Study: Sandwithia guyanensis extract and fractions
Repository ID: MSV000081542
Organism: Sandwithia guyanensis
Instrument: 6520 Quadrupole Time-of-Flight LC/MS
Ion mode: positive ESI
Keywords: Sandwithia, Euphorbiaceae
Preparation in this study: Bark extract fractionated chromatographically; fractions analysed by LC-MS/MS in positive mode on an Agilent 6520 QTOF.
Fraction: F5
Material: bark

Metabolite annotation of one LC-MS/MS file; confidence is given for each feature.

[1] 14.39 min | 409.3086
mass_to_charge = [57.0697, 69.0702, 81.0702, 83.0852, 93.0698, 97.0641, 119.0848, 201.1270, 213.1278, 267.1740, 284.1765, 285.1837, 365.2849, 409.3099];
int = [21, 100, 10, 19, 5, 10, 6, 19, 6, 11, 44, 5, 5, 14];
ann = ["C4H9+", "C5H9+", "C6H9+", "C6H11+", "C7H9+", "C6H9O+", "C9H11+", "C14H17O+", "C15H17O+", "C19H23O+", "C19H24O2+•", "", "C26H37O+ (C2H4O lost)", "C28H41O2+ (precursor)"]
ID: Best ion formula, uncertain: C28H41O2+.

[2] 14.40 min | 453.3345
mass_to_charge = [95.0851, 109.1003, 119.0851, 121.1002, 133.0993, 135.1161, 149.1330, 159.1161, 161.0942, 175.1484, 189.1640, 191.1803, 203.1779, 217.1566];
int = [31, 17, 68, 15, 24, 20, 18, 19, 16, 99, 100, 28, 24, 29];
ann = ["C7H11+", "C8H13+", "C9H11+", "", "", "C10H15+", "C11H17+", "C12H15+", "", "C13H19+", "C14H21+", "C14H23+", "", ""]
ID: Composition C30H45O3+; not identified further. Class: Prenol lipids.

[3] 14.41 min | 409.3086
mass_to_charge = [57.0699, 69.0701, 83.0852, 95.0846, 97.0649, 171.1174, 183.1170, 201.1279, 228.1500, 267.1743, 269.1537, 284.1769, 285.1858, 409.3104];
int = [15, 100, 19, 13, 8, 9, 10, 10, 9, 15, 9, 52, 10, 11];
ann = ["C4H9+", "C5H9+", "C6H11+", "C7H11+", "C6H9O+", "C13H15+", "C14H15+", "C14H17O+", "", "C19H23O+", "C18H21O2+", "C19H24O2+•", "C19H25O2+", "C28H41O2+ (precursor)"]
ID: Best ion formula, uncertain: C28H41O2+.

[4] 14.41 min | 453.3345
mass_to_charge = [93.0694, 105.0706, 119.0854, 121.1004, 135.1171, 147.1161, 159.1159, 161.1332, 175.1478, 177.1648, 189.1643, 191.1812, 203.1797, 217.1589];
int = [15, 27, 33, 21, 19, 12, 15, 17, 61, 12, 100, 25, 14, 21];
ann = ["C7H9+", "C8H9+", "C9H11+", "", "C10H15+", "C11H15+", "C12H15+", "C12H17+", "C13H19+", "C13H21+", "C14H21+", "", "C15H23+", "C15H21O+"]
ID: Composition C30H45O3+; not identified further. Class: Prenol lipids.

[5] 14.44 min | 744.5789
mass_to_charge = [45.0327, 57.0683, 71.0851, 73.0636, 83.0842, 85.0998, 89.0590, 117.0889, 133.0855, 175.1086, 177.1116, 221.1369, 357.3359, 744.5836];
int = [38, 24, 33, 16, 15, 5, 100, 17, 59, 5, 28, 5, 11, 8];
ann = ["C2H5O+", "", "C5H11+", "", "", "", "C4H9O2+", "", "C6H13O3+", "", "C8H17O4+", "", "C22H45O3+", "C38H82NO12+ (precursor)"]
ID: Likely formula C38H78O12 ([M+NH4]+, ion C38H82NO12+). Class: Organooxygen compounds.
Possible structures for C38H78O12 [M+NH4]+ (probability): CCCCCCCCCCCCCCCCOCCOCCOCCOCCOCCOCCOCCOCCOCCOCCOCCO 44% | something else 56%

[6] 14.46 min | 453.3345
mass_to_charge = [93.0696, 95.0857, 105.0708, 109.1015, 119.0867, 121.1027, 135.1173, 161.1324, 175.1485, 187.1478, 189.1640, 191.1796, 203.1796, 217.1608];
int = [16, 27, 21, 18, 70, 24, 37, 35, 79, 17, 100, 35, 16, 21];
ann = ["C7H9+", "C7H11+", "C8H9+", "C8H13+", "", "", "C10H15+", "C12H17+", "C13H19+", "C14H19+", "C14H21+", "C14H23+", "C15H23+", ""]
ID: Composition C30H45O3+; not identified further. Class: Prenol lipids.

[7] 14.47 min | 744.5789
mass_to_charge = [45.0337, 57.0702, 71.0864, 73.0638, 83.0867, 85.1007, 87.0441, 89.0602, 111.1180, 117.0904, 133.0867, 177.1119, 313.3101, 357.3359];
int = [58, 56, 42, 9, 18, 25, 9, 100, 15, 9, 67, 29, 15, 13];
ann = ["C2H5O+", "C4H9+", "C5H11+", "", "", "C6H13+", "C4H7O2+", "C4H9O2+", "", "C6H13O2+", "C6H13O3+", "C8H17O4+", "C20H41O2+", "C22H45O3+"]
ID: Likely formula C38H78O12 ([M+NH4]+, ion C38H82NO12+). Class: Organooxygen compounds.
Possible structures for C38H78O12 [M+NH4]+ (probability): CCCCCCCCCCCCCCCCOCCOCCOCCOCCOCCOCCOCCOCCOCCOCCOCCO 44% | something else 56%

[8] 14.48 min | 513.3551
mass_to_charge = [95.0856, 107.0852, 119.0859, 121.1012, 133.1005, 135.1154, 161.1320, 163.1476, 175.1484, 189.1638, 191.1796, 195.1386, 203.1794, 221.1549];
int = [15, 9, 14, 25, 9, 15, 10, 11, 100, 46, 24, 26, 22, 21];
ann = ["C7H11+", "C8H11+", "C9H11+", "", "C10H13+", "", "C12H17+", "C12H19+", "C13H19+", "C14H21+", "C14H23+", "C12H19O2+", "C15H23+", ""]
ID: Likely formula C32H48O5 ([M+H]+, ion C32H49O5+). Class: Prenol lipids.
Possible structures for C32H48O5 [M+H]+ (probability): CC(=O)OC1CCC2(C)C(CCC3(C)C2CCC2C4=C(C(C)C)C(=O)CC4(C(=O)O)CCC23C)C1(C)C 9% | CC(=O)OC1CCC2(C)C(CCC3(C)C2CCC2C4C(C)C5(C)OC(=O)C4(CCC23C)CC5=O)C1(C)C 5% | something else 86%

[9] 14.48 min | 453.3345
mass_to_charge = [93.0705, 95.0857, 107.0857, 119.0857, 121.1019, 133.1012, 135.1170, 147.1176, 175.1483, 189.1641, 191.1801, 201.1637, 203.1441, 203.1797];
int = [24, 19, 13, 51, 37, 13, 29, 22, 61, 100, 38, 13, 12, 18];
ann = ["C7H9+", "C7H11+", "C8H11+", "C9H11+", "", "C10H13+", "C10H15+", "C11H15+", "C13H19+", "C14H21+", "C14H23+", "C15H21+", "C14H19O+", "C15H23+"]
ID: Composition C30H45O3+; not identified further. Class: Prenol lipids.

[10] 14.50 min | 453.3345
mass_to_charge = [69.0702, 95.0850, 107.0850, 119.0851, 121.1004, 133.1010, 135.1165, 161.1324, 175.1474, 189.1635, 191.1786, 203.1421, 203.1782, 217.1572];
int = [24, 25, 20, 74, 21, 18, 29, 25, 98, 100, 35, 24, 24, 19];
ann = ["C5H9+", "C7H11+", "C8H11+", "C9H11+", "", "C10H13+", "C10H15+", "C12H17+", "C13H19+", "C14H21+", "C14H23+", "", "", ""]
ID: Composition C30H45O3+; not identified further. Class: Prenol lipids.

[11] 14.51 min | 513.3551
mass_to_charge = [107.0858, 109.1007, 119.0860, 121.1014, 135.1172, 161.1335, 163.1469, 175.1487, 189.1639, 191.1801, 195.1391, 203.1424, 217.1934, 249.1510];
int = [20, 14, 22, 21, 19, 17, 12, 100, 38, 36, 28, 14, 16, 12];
ann = ["C8H11+", "C8H13+", "C9H11+", "", "C10H15+", "C12H17+", "", "C13H19+", "C14H21+", "C14H23+", "", "C14H19O+", "", ""]
ID: Likely formula C32H48O5 ([M+H]+, ion C32H49O5+). Class: Prenol lipids.
Possible structures for C32H48O5 [M+H]+ (probability): CC(=O)OC1CCC2(C)C(CCC3(C)C2CCC2C4=C(C(C)C)C(=O)CC4(C(=O)O)CCC23C)C1(C)C 9% | CC(=O)OC1CCC2(C)C(CCC3(C)C2CCC2C4C(C)C5(C)OC(=O)C4(CCC23C)CC5=O)C1(C)C 5% | something else 86%

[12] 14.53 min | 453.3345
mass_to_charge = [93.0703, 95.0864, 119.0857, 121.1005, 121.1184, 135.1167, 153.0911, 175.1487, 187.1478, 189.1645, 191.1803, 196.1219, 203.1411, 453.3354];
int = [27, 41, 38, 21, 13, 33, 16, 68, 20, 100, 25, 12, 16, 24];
ann = ["C7H9+", "C7H11+", "C9H11+", "", "", "C10H15+", "C9H13O2+", "C13H19+", "C14H19+", "C14H21+", "C14H23+", "", "", "C30H45O3+ (precursor)"]
ID: Composition C30H45O3+; not identified further.

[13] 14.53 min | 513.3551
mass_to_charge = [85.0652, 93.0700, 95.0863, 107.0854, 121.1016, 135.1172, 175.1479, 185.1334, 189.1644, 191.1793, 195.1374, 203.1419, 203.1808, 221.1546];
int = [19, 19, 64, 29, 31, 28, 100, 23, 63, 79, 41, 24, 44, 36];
ann = ["C5H9O+", "C7H9+", "C7H11+", "C8H11+", "", "C10H15+", "C13H19+", "C14H17+", "C14H21+", "C14H23+", "C12H19O2+", "", "", "C14H21O2+"]
ID: Composition C32H49O5+; not identified further. Class: Prenol lipids.
Possible structures for C32H48O5 [M+H]+ (probability): CC(=O)OC1CCC2(C)C(CCC3(C)C2CCC2C4=C(C(C)C)C(=O)CC4(C(=O)O)CCC23C)C1(C)C 9% | CC(=O)OC1CCC2(C)C(CCC3(C)C2CCC2C4C(C)C5(C)OC(=O)C4(CCC23C)CC5=O)C1(C)C 5% | something else 86%

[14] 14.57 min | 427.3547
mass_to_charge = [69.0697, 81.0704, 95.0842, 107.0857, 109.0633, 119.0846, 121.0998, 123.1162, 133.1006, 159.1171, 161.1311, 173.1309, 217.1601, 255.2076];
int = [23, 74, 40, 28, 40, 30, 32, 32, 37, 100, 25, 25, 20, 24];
ann = ["C5H9+", "C6H9+", "", "C8H11+", "", "C9H11+", "", "C9H15+", "C10H13+", "C12H15+", "", "", "", ""]
ID: Composition C29H47O2+; not identified further.

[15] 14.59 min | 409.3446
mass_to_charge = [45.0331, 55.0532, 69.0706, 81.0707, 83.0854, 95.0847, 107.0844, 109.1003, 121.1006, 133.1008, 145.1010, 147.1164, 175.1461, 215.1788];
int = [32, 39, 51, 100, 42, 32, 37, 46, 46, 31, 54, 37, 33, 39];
ann = ["C2H5O+", "", "C5H9+", "C6H9+", "C6H11+", "C7H11+", "", "C8H13+", "", "C10H13+", "C11H13+", "C11H15+", "", "C16H23+"]
ID: Composition C29H45O+; not identified further.

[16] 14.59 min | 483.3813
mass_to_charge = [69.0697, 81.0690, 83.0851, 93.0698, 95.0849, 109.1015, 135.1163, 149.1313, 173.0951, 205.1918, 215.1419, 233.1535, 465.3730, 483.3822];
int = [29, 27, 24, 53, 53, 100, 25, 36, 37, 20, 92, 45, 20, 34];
ann = ["C5H9+", "C6H9+", "C6H11+", "C7H9+", "C7H11+", "C8H13+", "C10H15+", "", "", "", "", "C15H21O2+", "C32H49O2+ (H2O lost)", "C32H51O3+ (precursor)"]
ID: Composition C32H51O3+; not identified further.

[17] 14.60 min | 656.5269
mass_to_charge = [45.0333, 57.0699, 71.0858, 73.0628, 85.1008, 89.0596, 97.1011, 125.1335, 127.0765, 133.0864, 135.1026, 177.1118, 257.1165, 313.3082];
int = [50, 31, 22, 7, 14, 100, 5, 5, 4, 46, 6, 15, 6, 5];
ann = ["C2H5O+", "C4H9+", "C5H11+", "", "C6H13+", "", "C7H13+", "C9H17+", "", "", "C6H15O3+", "", "", ""]
ID: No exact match. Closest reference: Polidocanol, CCCCCCCCCCCCOCCOCCOCCOCCOCCOCCOCCOCCOCCO ([M+NH4]+ 600.4681), shifted by +56.0626 (+C4H8). Ion C34H74NO10+, neutral C34H70O10. Reads as C4H8 more (longer chain). The formula is firmer than the structure.

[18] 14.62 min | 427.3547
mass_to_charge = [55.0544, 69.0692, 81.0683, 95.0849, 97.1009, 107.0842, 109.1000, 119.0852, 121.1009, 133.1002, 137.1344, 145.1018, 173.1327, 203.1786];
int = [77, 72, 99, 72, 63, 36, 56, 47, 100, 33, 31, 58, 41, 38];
ann = ["C4H7+", "C5H9+", "", "C7H11+", "C7H13+", "", "", "C9H11+", "", "", "", "C11H13+", "C13H17+", "C15H23+"]
ID: Composition C29H47O2+; not identified further.
Possible structures for C29H46O2 [M+H]+ (probability): CC(C)=CCCC(C)C1CCC2C3=C(CCC21C)C1(C)CCC(O)C(C)(C=O)C1CC3 8% | Stigmast-22-ene-3,6-dione, CCC(C=CC(C)C1CCC2C3CC(=O)C4CC(=O)CCC4(C)C3CCC12C)C(C)C 3% | something else 89%

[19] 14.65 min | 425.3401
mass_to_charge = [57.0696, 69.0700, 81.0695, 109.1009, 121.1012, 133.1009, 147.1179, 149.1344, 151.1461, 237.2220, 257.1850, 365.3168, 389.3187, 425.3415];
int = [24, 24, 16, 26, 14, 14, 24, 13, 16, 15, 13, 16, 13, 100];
ann = ["C4H9+", "C5H9+", "C6H9+", "C8H13+", "", "C10H13+", "C11H15+", "", "", "C16H29O+", "", "", "C29H41+ (2 H2O lost)", "C29H45O2+ (precursor)"]
ID: Composition C29H45O2+; not identified further.

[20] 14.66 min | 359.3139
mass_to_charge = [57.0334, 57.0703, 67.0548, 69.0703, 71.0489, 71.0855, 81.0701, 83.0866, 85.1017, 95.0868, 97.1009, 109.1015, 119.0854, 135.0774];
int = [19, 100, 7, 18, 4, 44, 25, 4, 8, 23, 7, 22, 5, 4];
ann = ["C3H5O+", "C4H9+", "C5H7+", "C5H9+", "", "C5H11+", "C6H9+", "", "C6H13+", "", "C7H13+", "C8H13+", "C9H11+", ""]
ID: C21H42O4, seen as [M+H]+: MG 18:0. Compound class: monoacylglycerol.

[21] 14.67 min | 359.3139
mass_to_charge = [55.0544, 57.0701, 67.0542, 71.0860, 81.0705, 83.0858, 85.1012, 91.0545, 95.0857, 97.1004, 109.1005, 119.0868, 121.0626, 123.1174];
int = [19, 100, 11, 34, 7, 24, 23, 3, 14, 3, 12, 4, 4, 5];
ann = ["C4H7+", "C4H9+", "C5H7+", "C5H11+", "C6H9+", "C6H11+", "C6H13+", "", "C7H11+", "C7H13+", "C8H13+", "", "", "C9H15+"]
ID: Lipid MG 18:0 (C21H42O4, [M+H]+), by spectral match. (monoacylglycerol)

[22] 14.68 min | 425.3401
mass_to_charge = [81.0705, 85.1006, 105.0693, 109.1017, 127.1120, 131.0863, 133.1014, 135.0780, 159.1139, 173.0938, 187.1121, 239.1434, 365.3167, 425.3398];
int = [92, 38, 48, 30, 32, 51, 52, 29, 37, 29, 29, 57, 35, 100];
ann = ["C6H9+", "C6H13+", "C8H9+", "C8H13+", "C8H15O+", "C10H11+", "C10H13+", "", "", "", "C13H15O+", "C17H19O+", "", "C29H45O2+ (precursor)"]
ID: Composition C29H45O2+; not identified further. Class: Steroids and steroid derivatives.

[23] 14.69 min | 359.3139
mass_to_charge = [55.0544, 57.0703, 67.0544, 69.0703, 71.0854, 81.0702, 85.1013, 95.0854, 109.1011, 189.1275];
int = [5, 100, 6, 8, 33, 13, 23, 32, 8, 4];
ann = ["C4H7+", "C4H9+", "C5H7+", "C5H9+", "C5H11+", "C6H9+", "C6H13+", "C7H11+", "C8H13+", ""]
ID: C21H42O4, seen as [M+H]+: MG 18:0. Belongs to monoacylglycerol.

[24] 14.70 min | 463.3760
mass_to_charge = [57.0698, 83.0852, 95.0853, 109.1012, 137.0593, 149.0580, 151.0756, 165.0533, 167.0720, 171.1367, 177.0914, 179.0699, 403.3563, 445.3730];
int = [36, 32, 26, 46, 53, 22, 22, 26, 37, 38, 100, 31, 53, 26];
ann = ["C4H9+", "C6H11+", "C7H11+", "C8H13+", "C8H9O2+", "", "C9H11O2+", "", "", "", "C11H13O2+", "C10H11O3+", "C27H47O2+ (C2H4O2 lost)", ""]
ID: Composition C29H51O4+; not identified further.
Possible structures for C29H50O4 [M+H]+ (probability): Alpha-Tocospiro A, CC(=O)C1(O)C(C)=C(C)C(=O)C12CCC(C)(CCCC(C)CCCC(C)CCCC(C)C)O2 29% | (3beta,22R,23R,24S)-3,22,23-Trihydroxystigmastan-6-one, CCC(C(C)C)C(O)C(O)C(C)C1CCC2C3CC(=O)C4CC(O)CCC4(C)C3CCC12C 5% | something else 66%

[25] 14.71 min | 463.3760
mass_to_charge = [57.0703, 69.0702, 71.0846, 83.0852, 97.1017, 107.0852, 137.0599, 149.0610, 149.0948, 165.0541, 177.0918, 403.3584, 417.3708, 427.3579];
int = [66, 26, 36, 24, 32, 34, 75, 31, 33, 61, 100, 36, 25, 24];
ann = ["C4H9+", "C5H9+", "C5H11+", "C6H11+", "C7H13+", "C8H11+", "C8H9O2+", "", "", "C9H9O3+", "C11H13O2+", "C27H47O2+ (C2H4O2 lost)", "", "C29H47O2+ (2 H2O lost)"]
ID: Likely formula C29H50O4 ([M+H]+, ion C29H51O4+).
Possible structures for C29H50O4 [M+H]+ (probability): Alpha-Tocospiro A, CC(=O)C1(O)C(C)=C(C)C(=O)C12CCC(C)(CCCC(C)CCCC(C)CCCC(C)C)O2 22% | CC(=O)C12OC(C)(CCCC(C)CCCC(C)CCCC(C)C)CCC1(O)C(=O)C(C)=C2C 17% | CC1=C(C)C(=O)C2(CCC(C)(O)CCCC(C)CCCC(C)CCCC(C)C)OC2(C)C1=O 3% | something else 58%

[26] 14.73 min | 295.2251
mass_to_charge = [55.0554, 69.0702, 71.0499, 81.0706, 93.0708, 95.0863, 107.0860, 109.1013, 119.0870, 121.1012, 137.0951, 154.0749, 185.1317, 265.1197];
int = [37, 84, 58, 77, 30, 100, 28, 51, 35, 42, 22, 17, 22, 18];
ann = ["", "C5H9+", "C4H7O+", "C6H9+", "C7H9+", "C7H11+", "C8H11+", "C8H13+", "", "", "", "", "", ""]
ID: Composition C18H31O3+; not identified further.

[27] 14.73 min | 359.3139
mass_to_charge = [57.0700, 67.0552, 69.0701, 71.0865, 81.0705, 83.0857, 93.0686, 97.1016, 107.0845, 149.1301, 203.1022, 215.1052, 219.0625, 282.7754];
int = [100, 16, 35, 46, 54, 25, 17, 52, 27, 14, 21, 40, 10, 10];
ann = ["C4H9+", "C5H7+", "C5H9+", "C5H11+", "C6H9+", "C6H11+", "", "C7H13+", "", "", "", "", "", ""]
ID: Composition C21H43O4+; not identified further.

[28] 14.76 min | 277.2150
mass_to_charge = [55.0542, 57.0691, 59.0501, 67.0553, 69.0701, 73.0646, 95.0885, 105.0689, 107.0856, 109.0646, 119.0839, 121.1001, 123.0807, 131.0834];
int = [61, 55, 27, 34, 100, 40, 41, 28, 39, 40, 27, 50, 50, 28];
ann = ["C4H7+", "C4H9+", "C3H7O+", "", "C5H9+", "C4H9O+", "", "", "C8H11+", "C7H9O+", "", "", "C8H11O+", ""]
ID: Composition C18H29O2+; not identified further.

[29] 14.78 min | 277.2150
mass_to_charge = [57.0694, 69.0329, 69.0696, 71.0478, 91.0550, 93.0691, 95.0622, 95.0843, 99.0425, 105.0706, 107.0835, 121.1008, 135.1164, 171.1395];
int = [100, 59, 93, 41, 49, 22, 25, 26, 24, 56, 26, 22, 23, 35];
ann = ["C4H9+", "C4H5O+", "C5H9+", "", "C7H7+", "C7H9+", "", "", "", "C8H9+", "", "", "C10H15+", ""]
ID: Composition C18H29O2+; not identified further.

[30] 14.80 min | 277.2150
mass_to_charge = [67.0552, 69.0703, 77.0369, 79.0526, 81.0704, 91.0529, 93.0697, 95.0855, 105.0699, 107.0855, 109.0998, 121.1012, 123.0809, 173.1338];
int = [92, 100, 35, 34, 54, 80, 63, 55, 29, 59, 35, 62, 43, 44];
ann = ["C5H7+", "C5H9+", "", "", "C6H9+", "", "C7H9+", "C7H11+", "C8H9+", "C8H11+", "", "", "C8H11O+", ""]
ID: Composition C18H29O2+; not identified further.

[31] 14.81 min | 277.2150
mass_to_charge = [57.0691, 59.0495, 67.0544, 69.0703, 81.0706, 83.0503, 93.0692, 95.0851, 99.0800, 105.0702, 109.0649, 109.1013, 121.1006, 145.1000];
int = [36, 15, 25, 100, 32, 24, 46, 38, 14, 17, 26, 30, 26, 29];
ann = ["C4H9+", "C3H7O+", "C5H7+", "C5H9+", "C6H9+", "", "C7H9+", "C7H11+", "C6H11O+", "C8H9+", "C7H9O+", "C8H13+", "", ""]
ID: Composition C18H29O2+; not identified further. Class: Fatty Acyls.

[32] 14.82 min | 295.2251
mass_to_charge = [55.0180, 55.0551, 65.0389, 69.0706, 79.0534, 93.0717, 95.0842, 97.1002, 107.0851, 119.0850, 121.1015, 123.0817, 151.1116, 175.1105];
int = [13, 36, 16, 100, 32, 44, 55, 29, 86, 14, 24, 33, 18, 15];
ann = ["C3H3O+", "C4H7+", "C5H5+", "C5H9+", "C6H7+", "", "", "", "C8H11+", "C9H11+", "", "", "C10H15O+", ""]
ID: Composition C18H31O3+; not identified further.

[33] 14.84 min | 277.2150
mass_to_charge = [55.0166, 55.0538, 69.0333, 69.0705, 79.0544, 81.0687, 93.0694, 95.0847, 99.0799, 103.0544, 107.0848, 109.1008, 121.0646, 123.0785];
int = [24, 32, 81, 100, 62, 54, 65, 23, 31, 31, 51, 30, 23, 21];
ann = ["", "C4H7+", "C4H5O+", "C5H9+", "C6H7+", "", "C7H9+", "C7H11+", "C6H11O+", "C8H7+", "C8H11+", "C8H13+", "C8H9O+", ""]
ID: Composition C18H29O2+; not identified further.
